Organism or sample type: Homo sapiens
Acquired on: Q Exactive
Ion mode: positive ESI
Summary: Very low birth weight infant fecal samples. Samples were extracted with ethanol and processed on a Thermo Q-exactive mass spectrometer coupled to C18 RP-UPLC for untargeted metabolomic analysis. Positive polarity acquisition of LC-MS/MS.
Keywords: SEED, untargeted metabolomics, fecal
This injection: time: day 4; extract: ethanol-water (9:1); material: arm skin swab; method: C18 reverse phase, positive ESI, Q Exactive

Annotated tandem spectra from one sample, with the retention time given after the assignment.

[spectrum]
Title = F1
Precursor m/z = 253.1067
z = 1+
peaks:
57.0340,3
69.0702,4
87.0441,43 C4H7O2+
97.0648,10 C6H9O+
105.0335,38 C7H5O+
115.0753,39 C6H11O2+
149.0598,100 C9H9O2+
150.0631,11
163.0754,28 C10H11O2+
Call: C13H17O5+; most likely C13H16O5 as [M+H]+. No structure assigned. Class: Benzene and substituted derivatives. (p = 0.96). RT 186 s.

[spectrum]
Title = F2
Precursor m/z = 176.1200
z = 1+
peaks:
59.0608,1 C2H7N2+
90.9767,1
94.0652,1 C6H8N+
95.0605,3 C5H7N2+
107.9669,4
108.0807,1 C7H10N+
109.0760,2 C6H9N2+
118.0654,1 C8H8N+
118.0863,3
119.0607,1 C7H7N2+
119.0854,1 C9H11+
121.0760,1 C7H9N2+
133.0762,1 C8H9N2+
134.0712,3 C7H8N3+
134.0963,1 C9H12N+
135.0544,1
135.0665,1
135.0917,5 C8H11N2+
136.0759,1
136.0870,5 C7H10N3+
136.0992,2 C8H12N2+•
136.1123,1 C9H14N+
137.0945,2 C7H11N3+•
147.0921,1 C9H11N2+
148.0867,2 C8H10N3+
149.1073,1 C9H13N2+
154.0976,1
158.0715,3
158.0968,1
159.0660,2
159.0918,5 C10H11N2+
159.1173,1
160.0873,2 C9H10N3+
160.0993,1 C10H12N2+•
161.0948,2 C9H11N3+•
176.1183,100 C10H14N3+ (precursor)
Call: Ion formula C10H14N3+; adduct and structure open. (p = 0.91). RT 462 s.

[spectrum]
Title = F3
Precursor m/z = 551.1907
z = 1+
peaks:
71.0859,5 C5H11+
73.0287,5 C3H5O2+
85.1014,3
87.0442,4 C4H7O2+
89.0598,14 C4H9O2+
105.0336,18 C7H5O+
121.0649,4 C8H9O+
133.0860,7 C6H13O3+
149.0599,100 C9H9O2+
150.0632,9
193.0860,13 C11H13O3+
Call: Ion formula C30H31O10+; adduct and structure open. Another ion of the same compound would help confirm this. (p = 0.97). RT 253 s.

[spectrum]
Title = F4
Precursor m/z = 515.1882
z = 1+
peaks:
57.0612,1
130.8685,1
137.0593,1 C8H9O2+
149.1206,1
181.0494,15 C9H9O4+
182.0522,2
437.9119,1
454.9860,1
515.1887,100 C25H32NaO10+ (precursor)
Call: C25H32NaO10+; most likely C25H32O10 as [M+Na]+. No structure assigned. Another ion of the same compound would help confirm this. (p = 0.93). RT 124 s.

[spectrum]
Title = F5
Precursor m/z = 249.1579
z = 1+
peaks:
82.0653,4 C5H8N+
84.9599,5
85.0649,4
136.0734,100 C6H11NNaO+
137.0775,6
158.0602,8
161.0962,7 C11H13O+
167.1069,5 C10H15O2+
169.0497,6
186.0551,52
190.0860,3
203.0586,4
209.0781,3
218.0815,40
Call: Ion formula C12H22N2NaO2+; adduct and structure open. Another ion of the same compound would help confirm this. (p = 0.96). RT 69 s.

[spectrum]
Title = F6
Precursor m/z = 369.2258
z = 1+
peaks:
99.0438,1 C5H7O2+
101.0710,1
125.0580,1 C5H10NaO2+
181.0495,2
236.1396,1
351.1775,1
351.2150,7 C18H32NaO5+
352.2194,1
369.2256,100 C18H34NaO6+ (precursor)
Call: C18H34NaO6+; most likely C18H34O6 as [M+Na]+. No structure assigned. (p = 0.93). RT 127 s.
Possible structures for C18H34O6 [M+Na]+ (probability): Phloionic acid, O=C(O)CCCCCCCC(O)C(O)CCCCCCCC(=O)O (0.14) | 13-(2,3-dihydroxycyclopentyl)-6,7-dihydroxytridecanoic acid, O=C(O)CCCCC(O)C(O)CCCCCCC1CCC(O)C1O (0.03) | something else (0.83)

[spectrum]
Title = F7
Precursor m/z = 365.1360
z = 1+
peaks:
56.9421,4
90.9771,21
163.8514,5
167.0706,100 C9H11O3+
168.0736,9
168.1142,5
316.8171,6
365.1363,93 C20H22NaO5+ (precursor)
Call: Ion formula C20H22NaO5+; adduct and structure open. Another ion of the same compound would help confirm this. (p = 0.94). RT 44 s.
